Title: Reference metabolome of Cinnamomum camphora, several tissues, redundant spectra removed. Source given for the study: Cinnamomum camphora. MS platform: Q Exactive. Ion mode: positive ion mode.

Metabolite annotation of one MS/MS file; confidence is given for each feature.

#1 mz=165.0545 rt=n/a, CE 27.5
165.0545; 100 <C9H9O3+ (precursor)> | 155.0701; 23 | 150.0675; 18 | 149.0597; 5 | 147.0439; 6 <C9H7O2+> | 137.0597; 4 <C8H9O2+> | 135.0804; 3 | 135.0440; 5 <C8H7O2+> | 134.0729; 4 | 133.0650; 5 | 126.0312; 3 | 122.0727; 5 | 122.0363; 20 <C7H6O2+•> | 121.0649; 9 <C8H9O+> | 121.0286; 6 <C7H5O2+> | 120.0572; 3 | 119.0492; 6 <C8H7O+> | 119.0191; 4 | 109.0650; 12 <C7H9O+> | 109.0286; 3 <C6H5O2+> | 107.0495; 9 <C7H7O+> | 105.0702; 15 | 105.0450; 4 | 105.0340; 2 <C7H5O+> | 103.0545; 4 <C8H7+> | 95.0496; 18 <C6H7O+> | 94.0418; 21 <C6H6O+•> | 92.0262; 3 | 91.0548; 9 <C7H7+> | 81.0704; 7 <C6H9+> | 79.0548; 33 <C6H7+> | 77.0391; 4 <C6H5+> | 69.0342; 4 <C4H5O+> | 66.0472; 14 | 65.0393; 4 <C5H5+> | 53.0394; 11 <C4H5+>
Annotation: Composition C9H9O3+; not identified further. (p = 1.00)

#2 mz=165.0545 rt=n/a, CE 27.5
165.0546; 27 <C9H9O3+ (precursor)> | 155.0701; 5 | 148.0476; 3 | 147.0803; 2 | 147.0439; 100 <C9H7O2+> | 142.0349; 1 | 137.0961; 3 | 137.0595; 8 | 133.0648; 4 | 133.0286; 2 | 123.0806; 2 | 123.0444; 3 <C7H7O2+> | 122.0363; 5 | 121.1013; 1 | 119.0857; 6 | 119.0493; 53 <C8H7O+> | 119.0194; 3 | 109.1015; 4 | 109.0651; 5 | 107.0858; 2 | 107.0495; 1 | 105.0703; 7 | 103.0545; 1 | 95.0859; 4 | 95.0495; 7 <C6H7O+> | 94.0417; 5 | 93.0707; 2 | 91.0547; 30 <C7H7+> | 81.0704; 5 | 79.0548; 9 | 69.0342; 3 | 67.0550; 4 | 66.0471; 3 | 65.0393; 2 <C5H5+> | 55.0550; 2 | 53.0394; 3
Annotation: Level 3: C9H8O3 | [M+H]+ | p-coumaric acid or isomer | O=C(O)C=Cc1ccc(O)cc1 The isomer 3-hydroxycinnamic acid (O=C(O)C=Cc1cccc(O)c1) fits about as well.

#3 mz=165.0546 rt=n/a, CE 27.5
165.0546; 100 <C9H9O3+ (precursor)> | 155.0702; 23 | 150.0676; 29 | 147.0440; 27 <C9H7O2+> | 142.0348; 5 | 137.0596; 5 <C8H9O2+> | 137.0297; 4 | 135.0804; 4 | 135.0439; 8 <C8H7O2+> | 134.0727; 8 | 133.0649; 10 | 126.0311; 3 <C6H6O3+•> | 122.0730; 3 | 122.0364; 20 <C7H6O2+•> | 121.0650; 7 <C8H9O+> | 121.0287; 5 <C7H5O2+> | 120.0574; 3 | 119.0493; 17 <C8H7O+> | 119.0191; 9 | 118.0415; 3 | 109.0650; 12 <C7H9O+> | 107.0495; 7 <C7H7O+> | 105.0703; 19 | 105.0451; 4 | 103.0546; 7 <C8H7+> | 95.0496; 16 <C6H7O+> | 94.0418; 18 <C6H6O+•> | 92.0263; 4 <C6H4O+•> | 91.0548; 13 <C7H7+> | 81.0705; 6 <C6H9+> | 79.0549; 31 <C6H7+> | 77.0391; 3 <C6H5+> | 69.0343; 3 <C4H5O+> | 66.0472; 12 | 65.0393; 3 <C5H5+> | 53.0394; 11 <C4H5+>
Annotation: Composition C9H9O3+; not identified further. (p = 1.00)

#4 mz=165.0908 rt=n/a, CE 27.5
165.0909; 26 <C10H13O2+ (precursor)> | 150.0675; 2 | 138.0629; 3 | 137.0596; 99 <C8H9O2+> | 135.0438; 1 | 134.0679; 3 | 133.0647; 70 <C9H9O+> | 124.0520; 5 | 122.0363; 6 | 115.0543; 1 | 111.0442; 1 | 109.0649; 4 <C7H9O+> | 107.0493; 1 | 106.0735; 3 | 105.0702; 100 <C8H9+> | 103.0546; 11 | 95.0495; 3 | 94.0418; 3 | 93.0338; 1 | 91.0546; 3 | 81.0703; 1 | 79.0548; 18 | 77.0391; 1 | 65.0392; 1 | 55.0186; 4 | 53.0393; 2
Annotation: C10H12O2, [M+H]+: Isoeugenol or an isomer (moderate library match). CC=Cc1ccc(O)c(OC)c1

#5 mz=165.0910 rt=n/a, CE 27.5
165.0910; 100 <C10H13O2+ (precursor)> | 150.0675; 34 <C9H10O2+•> | 149.0597; 11 <C9H9O2+> | 147.0440; 5 | 137.0959; 3 <C9H13O+> | 137.0596; 2 <C8H9O2+> | 135.0805; 6 <C9H11O+> | 135.0439; 6 <C8H7O2+> | 134.0727; 5 <C9H10O+•> | 133.0650; 8 <C9H9O+> | 123.0803; 1 <C8H11O+> | 122.0729; 11 <C8H10O+•> | 121.0649; 18 <C8H9O+> | 120.0572; 6 <C8H8O+•> | 119.0856; 1 <C9H11+> | 119.0494; 7 <C8H7O+> | 119.0191; 2 | 118.0415; 3 | 109.1014; 2 <C8H13+> | 109.0654; 2 <C7H9O+> | 107.0855; 2 <C8H11+> | 107.0495; 13 <C7H7O+> | 105.0703; 25 <C8H9+> | 105.0339; 2 <C7H5O+> | 104.0625; 3 | 103.0546; 8 <C8H7+> | 95.0859; 1 <C7H11+> | 95.0496; 4 <C6H7O+> | 94.0420; 1 | 93.0707; 2 <C7H9+> | 92.0627; 2 | 91.0547; 9 <C7H7+> | 81.0705; 2 <C6H9+> | 79.0549; 15 <C6H7+> | 78.0469; 1 | 67.0549; 2 <C5H7+>
Annotation: Composition C10H13O2+; not identified further. (p = 1.00)

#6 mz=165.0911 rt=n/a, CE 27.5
165.0911; 100 <C10H13O2+ (precursor)> | 150.0676; 34 <C9H10O2+•> | 149.0598; 10 <C9H9O2+> | 147.0439; 3 | 142.0350; 2 | 137.0962; 2 <C9H13O+> | 137.0597; 9 <C8H9O2+> | 135.0804; 6 <C9H11O+> | 135.0441; 6 <C8H7O2+> | 134.0729; 5 <C9H10O+•> | 133.0650; 12 <C9H9O+> | 123.0805; 1 <C8H11O+> | 122.0729; 10 <C8H10O+•> | 122.0364; 1 | 121.0651; 19 <C8H9O+> | 120.0573; 6 <C8H8O+•> | 119.0857; 1 | 119.0495; 5 <C8H7O+> | 119.0193; 3 | 118.0416; 3 | 109.0650; 2 <C7H9O+> | 107.0496; 14 <C7H7O+> | 105.0703; 29 <C8H9+> | 105.0339; 2 <C7H5O+> | 104.0626; 2 | 103.0546; 7 <C8H7+> | 95.0496; 4 <C6H7O+> | 94.0418; 2 | 93.0704; 2 <C7H9+> | 92.0625; 1 | 91.0548; 8 <C7H7+> | 81.0705; 2 <C6H9+> | 79.0549; 15 <C6H7+> | 78.0471; 1 | 67.0549; 1 <C5H7+> | 53.0393; 2 <C4H5+>
Annotation: Composition C10H13O2+; not identified further. (p = 1.00)

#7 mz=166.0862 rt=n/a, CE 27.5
166.0857; 1 <C9H12NO2+ (precursor)> | 139.0752; 2 | 131.0491; 2 <C9H7O+> | 121.0844; 2 | 120.0809; 100 <C8H10N+> | 107.0495; 2 <C7H7O+> | 103.0546; 11 <C8H7+> | 93.0703; 2 <C7H9+> | 91.0547; 1 <C7H7+> | 79.0549; 2 <C6H7+>
Annotation: Neutral formula C9H11NO2 ([M+H]+); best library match Phenylalanine, SMILES C(=O)(O)C(N)Cc1ccccc1.

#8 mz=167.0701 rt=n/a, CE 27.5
167.0701; 7 <C9H11O3+ (precursor)> | 140.0786; 3 | 139.0752; 100 <C8H11O2+> | 135.0553; 1 | 125.0606; 3 | 124.0520; 41 <C7H8O2+•> | 109.0652; 5 <C7H9O+> | 109.0287; 4 <C6H5O2+> | 108.0573; 19 <C7H8O+•> | 107.0495; 1 <C7H7O+> | 96.0574; 10 | 95.0496; 5 <C6H7O+> | 94.0418; 5 | 92.0261; 2 | 81.0704; 1 | 81.0339; 2 | 79.0549; 3 | 78.0469; 1 | 69.9491; 2 | 53.0394; 2
Annotation: Putatively 3,4-Dimethoxybenzaldehyde (C9H10O3, [M+H]+): COc1ccc(C=O)cc1OC

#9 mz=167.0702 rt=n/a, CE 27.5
167.0703; 16 <C9H11O3+ (precursor)> | 140.0785; 3 | 139.0752; 100 <C8H11O2+> | 125.0604; 4 | 124.0520; 41 <C7H8O2+•> | 123.0442; 3 <C7H7O2+> | 109.0652; 5 <C7H9O+> | 109.0286; 5 <C6H5O2+> | 108.0573; 16 <C7H8O+•> | 107.0494; 1 <C7H7O+> | 96.0574; 9 | 95.0496; 5 <C6H7O+> | 94.0418; 4 | 92.0262; 2 | 81.0705; 1 | 81.0341; 2 | 79.0548; 3 | 78.0470; 3 | 53.0394; 2
Annotation: C9H10O3, seen as [M+H]+. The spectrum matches 3,4-Dimethoxybenzaldehyde, COc1ccc(C=O)cc1OC (MSI level 2).

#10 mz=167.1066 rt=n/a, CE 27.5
167.1064; 12 <C10H15O2+ (precursor)> | 151.0390; 4 | 149.0959; 10 <C10H13O+> | 139.0752; 100 <C8H11O2+> | 135.0803; 99 <C9H11O+> | 125.0600; 8 <C7H9O2+> | 124.0519; 40 <C7H8O2+•> | 123.0805; 7 <C8H11O+> | 123.0441; 16 <C7H7O2+> | 121.1012; 10 <C9H13+> | 121.0649; 97 <C8H9O+> | 117.0701; 3 | 109.0652; 11 <C7H9O+> | 109.0286; 5 <C6H5O2+> | 108.0574; 17 <C7H8O+•> | 107.0857; 15 <C8H11+> | 107.0494; 71 <C7H7O+> | 106.0414; 4 | 105.0701; 6 <C8H9+> | 97.0655; 4 <C6H9O+> | 96.0573; 9 | 95.0495; 14 <C6H7O+> | 94.0417; 5 | 93.0703; 11 <C7H9+> | 91.0546; 22 <C7H7+> | 83.0496; 5 <C5H7O+> | 81.0704; 5 <C6H9+> | 81.0340; 3 | 79.0548; 26 <C6H7+> | 78.0470; 11 <C6H6+•> | 71.0498; 4 <C4H7O+> | 67.0549; 6 <C5H7+> | 65.0394; 3 | 57.0344; 3 | 55.0551; 4 | 53.0394; 6 <C4H5+>
Annotation: Composition C10H15O2+; not identified further. (p = 1.00)

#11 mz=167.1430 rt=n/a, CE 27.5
167.1429; 37 <C11H19O+ (precursor)> | 152.0465; 15 | 151.0390; 9 | 150.1026; 12 | 149.0959; 11 | 135.0439; 13 | 125.0964; 18 <C8H13O+> | 124.0524; 12 | 123.1171; 10 <C9H15+> | 123.0442; 46 | 121.1015; 34 <C9H13+> | 121.0652; 13 | 111.0808; 29 <C7H11O+> | 109.1014; 21 <C8H13+> | 109.0764; 11 | 109.0650; 11 <C7H9O+> | 107.0859; 38 <C8H11+> | 107.0496; 20 | 106.0417; 10 | 105.0702; 11 <C8H9+> | 97.1015; 12 <C7H13+> | 95.0860; 13 <C7H11+> | 95.0496; 18 <C6H7O+> | 93.0704; 33 <C7H9+> | 91.0548; 17 <C7H7+> | 85.0654; 10 <C5H9O+> | 83.0861; 36 <C6H11+> | 83.0498; 100 <C5H7O+> | 81.0705; 26 <C6H9+> | 79.0548; 32 <C6H7+> | 78.0470; 24 <C6H6+•> | 69.0706; 19 <C5H9+> | 69.0343; 25 <C4H5O+> | 67.0550; 21 <C5H7+> | 59.0500; 13 <C3H7O+> | 55.0551; 98 <C4H7+>
Annotation: Likely formula C11H18O ([M+H]+, ion C11H19O+). (p = 0.97)

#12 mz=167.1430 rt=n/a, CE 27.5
167.1430; 39 <C11H19O+ (precursor)> | 152.0463; 10 | 151.0389; 8 | 149.1324; 7 <C11H17+> | 139.0753; 88 | 125.0964; 15 <C8H13O+> | 124.0521; 36 | 123.1168; 9 <C9H15+> | 123.0441; 37 | 121.1014; 19 <C9H13+> | 112.0886; 8 | 111.0806; 28 <C7H11O+> | 109.1015; 22 <C8H13+> | 109.0652; 10 <C7H9O+> | 108.0573; 10 | 107.0858; 24 <C8H11+> | 107.0496; 8 | 106.0418; 9 | 97.1017; 9 <C7H13+> | 96.0575; 9 | 95.0860; 8 <C7H11+> | 95.0496; 11 <C6H7O+> | 93.0704; 15 <C7H9+> | 91.0548; 8 <C7H7+> | 85.0653; 10 <C5H9O+> | 83.0861; 36 <C6H11+> | 83.0497; 100 <C5H7O+> | 81.0705; 16 <C6H9+> | 79.0549; 17 <C6H7+> | 78.0470; 23 <C6H6+•> | 69.0706; 10 <C5H9+> | 69.0343; 23 <C4H5O+> | 67.0551; 18 <C5H7+> | 59.0500; 11 <C3H7O+> | 55.0551; 90 <C4H7+> | 53.0394; 6 <C4H5+>
Annotation: Likely formula C11H18O ([M+H]+, ion C11H19O+). (p = 0.96)

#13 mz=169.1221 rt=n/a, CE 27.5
169.1223; 3 <C10H17O2+ (precursor)> | 151.1112; 6 <C10H15O+> | 151.0390; 3 | 141.0544; 33 | 127.0391; 4 | 126.0312; 14 | 123.1169; 9 <C9H15+> | 123.0807; 6 <C8H11O+> | 123.0442; 5 | 111.0919; 10 | 111.0806; 5 <C7H11O+> | 111.0443; 8 <C6H7O2+> | 111.0079; 6 | 109.1015; 15 <C8H13+> | 109.0652; 8 <C7H9O+> | 109.0287; 23 | 107.0859; 11 <C8H11+> | 105.0702; 3 | 97.0652; 9 <C6H9O+> | 95.0859; 4 | 95.0496; 9 <C6H7O+> | 93.0703; 4 <C7H9+> | 85.0290; 5 <C4H5O2+> | 84.0814; 5 | 83.0497; 28 <C5H7O+> | 81.0705; 26 <C6H9+> | 81.0342; 9 <C5H5O+> | 79.0549; 6 <C6H7+> | 71.0498; 27 <C4H7O+> | 69.0706; 5 <C5H9+> | 69.0342; 3 | 68.9978; 4 | 67.0550; 12 <C5H7+> | 65.0392; 6 <C5H5+> | 55.0551; 100 <C4H7+> | 53.0393; 6 <C4H5+>
Annotation: Likely formula C10H16O2 ([M+H]+, ion C10H17O2+). (p = 0.96)

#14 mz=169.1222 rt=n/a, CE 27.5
155.0340; 7 | 151.1118; 14 <C10H15O+> | 151.0388; 10 | 141.0544; 88 | 127.0388; 8 | 126.0312; 34 | 125.0599; 8 <C7H9O2+> | 124.0757; 7 | 123.1171; 20 <C9H15+> | 123.0805; 9 <C8H11O+> | 123.0441; 14 | 111.0919; 27 | 111.0445; 19 <C6H7O2+> | 111.0078; 18 | 109.1013; 19 <C8H13+> | 109.0649; 14 <C7H9O+> | 109.0287; 36 | 107.0857; 13 <C8H11+> | 105.0702; 7 <C8H9+> | 97.0653; 11 <C6H9O+> | 95.0860; 9 <C7H11+> | 95.0495; 16 <C6H7O+> | 93.0702; 8 <C7H9+> | 85.0290; 10 <C4H5O2+> | 84.0814; 7 | 83.0497; 38 <C5H7O+> | 81.0705; 57 <C6H9+> | 81.0341; 17 <C5H5O+> | 79.0549; 19 <C6H7+> | 71.0499; 27 <C4H7O+> | 69.0705; 9 <C5H9+> | 68.9977; 7 <C3HO2+> | 67.0550; 22 <C5H7+> | 65.0394; 10 <C5H5+> | 55.0550; 100 <C4H7+> | 53.0393; 7 <C4H5+>
Annotation: Likely formula C10H16O2 ([M+H]+, ion C10H17O2+). (p = 0.95)

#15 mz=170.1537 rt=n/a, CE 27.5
170.1540; 30 <C10H20NO+ (precursor)> | 153.1273; 30 <C10H17O+> | 140.0422; 7 | 135.1168; 37 <C10H15+> | 130.0282; 5 | 128.1434; 6 <C8H18N+> | 128.1069; 3 | 121.0230; 12 | 114.0916; 25 <C6H12NO+> | 112.0177; 3 | 111.1171; 19 <C8H15+> | 111.0807; 11 <C7H11O+> | 109.1015; 11 <C8H13+> | 107.0858; 20 <C8H11+> | 100.0761; 24 <C5H10NO+> | 97.0652; 29 <C6H9O+> | 95.0860; 19 <C7H11+> | 93.0704; 18 <C7H9+> | 86.0607; 15 <C4H8NO+> | 83.0861; 15 <C6H11+> | 83.0497; 5 <C5H7O+> | 81.0705; 20 <C6H9+> | 79.0548; 7 <C6H7+> | 72.0815; 11 <C4H10N+> | 72.0451; 4 <C3H6NO+> | 71.0862; 13 <C5H11+> | 71.0498; 3 | 69.9314; 4 | 69.0706; 100 <C5H9+> | 67.0550; 8 <C5H7+> | 58.0659; 2 | 57.0707; 21 <C4H9+> | 57.0343; 4 | 56.9656; 2 | 55.0551; 14 <C4H7+> | 55.0187; 3
Annotation: Composition C10H20NO+; not identified further. (p = 1.00)

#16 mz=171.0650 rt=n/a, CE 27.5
171.0649; 5 <C8H11O4+ (precursor)> | 147.9691; 1 | 140.0417; 2 | 139.0389; 100 <C7H7O3+> | 121.0398; 7 | 121.0288; 1 | 112.0474; 2 | 111.0443; 92 <C6H7O2+> | 97.0288; 2 | 96.0210; 1 | 93.0339; 8 <C6H5O+> | 83.0497; 10 <C5H7O+> | 81.0340; 4 <C5H5O+> | 72.0451; 1 | 69.0343; 1 | 68.9979; 9 <C3HO2+> | 67.0550; 2 | 65.0393; 26 <C5H5+> | 55.0550; 4 | 55.0187; 3
Annotation: Likely formula C8H10O4 ([M+H]+, ion C8H11O4+). (p = 0.92)

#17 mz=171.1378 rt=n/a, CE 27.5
171.1377; 4 <C10H19O2+ (precursor)> | 156.0933; 41 | 153.1273; 45 <C10H17O+> | 143.0856; 8 | 141.1273; 38 <C9H17O+> | 141.0699; 9 | 139.0389; 5 | 135.1167; 51 <C10H15+> | 128.0619; 6 | 125.0962; 3 | 123.1169; 28 <C9H15+> | 111.0808; 7 <C7H11O+> | 111.0443; 8 | 109.1015; 16 <C8H13+> | 109.0648; 4 <C7H9O+> | 107.0857; 45 <C8H11+> | 97.0652; 16 <C6H9O+> | 95.0859; 15 <C7H11+> | 95.0496; 7 | 93.0703; 50 <C7H9+> | 91.0547; 8 <C7H7+> | 89.0714; 8 | 85.0652; 18 <C5H9O+> | 83.0862; 10 <C6H11+> | 83.0497; 9 <C5H7O+> | 81.0705; 100 <C6H9+> | 79.0548; 25 <C6H7+> | 73.0655; 17 <C4H9O+> | 72.0451; 12 | 71.0498; 67 <C4H7O+> | 69.0706; 29 <C5H9+> | 67.0550; 13 <C5H7+> | 59.0499; 7 <C3H7O+> | 57.0707; 7 <C4H9+> | 57.0342; 3 | 55.0550; 25 <C4H7+>
Annotation: Likely formula C10H18O2 ([M+H]+, ion C10H19O2+). (p = 0.98)

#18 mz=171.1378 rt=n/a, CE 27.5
156.0932; 98 | 155.0851; 5 | 153.1272; 55 <C10H17O+> | 143.0854; 27 | 141.1273; 39 <C9H17O+> | 141.0697; 22 | 139.0390; 9 | 135.1167; 58 <C10H15+> | 129.0698; 7 | 128.0618; 16 | 123.1169; 29 <C9H15+> | 115.0545; 7 | 111.0921; 6 | 111.0807; 20 <C7H11O+> | 111.0444; 10 | 109.1014; 30 <C8H13+> | 107.0858; 57 <C8H11+> | 105.0701; 7 <C8H9+> | 97.0652; 24 <C6H9O+> | 95.0860; 19 <C7H11+> | 93.0703; 59 <C7H9+> | 91.0547; 9 <C7H7+> | 89.0715; 17 | 85.0655; 22 <C5H9O+> | 83.0861; 18 <C6H11+> | 83.0498; 15 <C5H7O+> | 81.0704; 100 <C6H9+> | 79.0548; 29 <C6H7+> | 73.0655; 19 <C4H9O+> | 72.0450; 24 | 71.0499; 71 <C4H7O+> | 69.0705; 42 <C5H9+> | 67.0549; 16 <C5H7+> | 59.0499; 7 <C3H7O+> | 57.0706; 8 <C4H9+> | 55.0550; 33 <C4H7+>
Annotation: Likely formula C10H18O2 ([M+H]+, ion C10H19O2+). (p = 0.98)
